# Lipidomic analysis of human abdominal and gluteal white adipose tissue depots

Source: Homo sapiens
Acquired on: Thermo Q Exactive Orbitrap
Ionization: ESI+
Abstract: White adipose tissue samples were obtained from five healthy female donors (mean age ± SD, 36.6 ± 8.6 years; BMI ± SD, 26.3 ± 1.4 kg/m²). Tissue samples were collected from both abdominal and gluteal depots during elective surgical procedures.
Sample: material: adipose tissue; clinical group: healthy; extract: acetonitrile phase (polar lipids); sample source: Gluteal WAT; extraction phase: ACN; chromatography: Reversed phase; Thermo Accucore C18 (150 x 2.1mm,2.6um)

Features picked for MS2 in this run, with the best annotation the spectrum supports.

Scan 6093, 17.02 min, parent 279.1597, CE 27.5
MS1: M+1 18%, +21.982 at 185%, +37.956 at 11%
57.0708   0.174 "C4H9+", 80.9486   0.074, 81.0706   0.046 "C6H9+ (loss of C10H14O4)", 87.0447   0.042 "C4H7O2+ (loss of C12H16O2)", 95.0861   0.050 "C7H11+ (loss of C9H12O4)", 101.0603   0.053 "C5H9O2+ (loss of C11H14O2)", 149.0237   1.000 "C8H5O3+ (loss of C8H18O)", 167.0341   0.054 "C8H7O4+ (loss of C8H16)",
191.0707   0.183 "C11H11O3+ (loss of C5H12O)", 209.0813   0.233 "C11H13O4+ (loss of C5H10)"
Result: Ion C16H23O4+, likely [M+H]+ of C16H22O4; structure open. Likely class: Benzene and substituted derivatives.
Possible structures for C16H22O4 [M+H]+ (probability): 2-O-pentan-2-yl 1-O-propyl benzene-1,2-dicarboxylate, CCCOC(=O)c1ccccc1C(=O)OC(C)CCC (0.06); Dibutyl phthalate, CCCCOC(=O)c1ccccc1C(=O)OCCCC (0.04); Diisobutyl phthalate, CC(C)COC(=O)c1ccccc1C(=O)OCC(C)C (0.03); none of these (0.87)

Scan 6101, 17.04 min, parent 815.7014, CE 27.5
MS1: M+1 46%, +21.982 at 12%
86.0971   0.066 "C5H12N+", 125.0002   0.022, 184.0738   1.000 "C5H15NO4P+"
Result: [M+H]+ of SM 42:1;O2, C47H95N2O6P (rule-based lipid annotation).

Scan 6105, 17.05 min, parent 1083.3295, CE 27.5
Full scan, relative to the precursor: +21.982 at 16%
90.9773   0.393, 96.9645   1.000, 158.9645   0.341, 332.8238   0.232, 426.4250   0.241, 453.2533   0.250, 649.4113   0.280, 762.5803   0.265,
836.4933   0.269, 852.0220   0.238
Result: Not annotated.

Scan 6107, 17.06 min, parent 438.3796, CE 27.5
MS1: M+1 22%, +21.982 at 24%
71.0863   0.114 "C5H11+", 80.9486   0.329, 89.0604   0.902, 90.9773   0.166, 107.9673   0.137, 133.0863   1.000, 149.1177   0.151 "C7H17O3+", 158.9645   0.146,
216.9232   0.156, 239.1494   0.392 "C10H23O6+ (loss of C13H29N)"
Result: Ion C23H52NO6+, likely [M+NH4]+ of C23H48O6; structure open. Likely class: Organooxygen compounds.
Possible structures for C23H48O6 [M+NH4]+ (probability): 2-[2-[2-[2-(2-tridecoxyethoxy)ethoxy]ethoxy]ethoxy]ethanol, CCCCCCCCCCCCCOCCOCCOCCOCCOCCO (0.30); CCCCCCCCCCCC(C)OCCOCCOCCOCCOCCO (in silico) (0.07); none of these (0.63)

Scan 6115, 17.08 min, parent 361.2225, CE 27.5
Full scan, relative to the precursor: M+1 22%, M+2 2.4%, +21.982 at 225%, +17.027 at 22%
57.0707   0.036 "C4H9+ (*CCCC)", 129.0186   1.000 "C5H5O4+", 157.0135   0.067 "C6H5O5+", 164.9208   0.030, 185.0813   0.433 "C9H13O4+ (loss of C9H20O3)", 189.0760   0.033, 245.1389   0.085
Result: [M+H]+ of Tributyl citrate (C18H32O7); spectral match. CCCCOC(=O)CC(O)(CC(=O)OCCCC)C(=O)OCCCC. Compound class: Organic acids and derivatives > Carboxylic acids and derivatives.
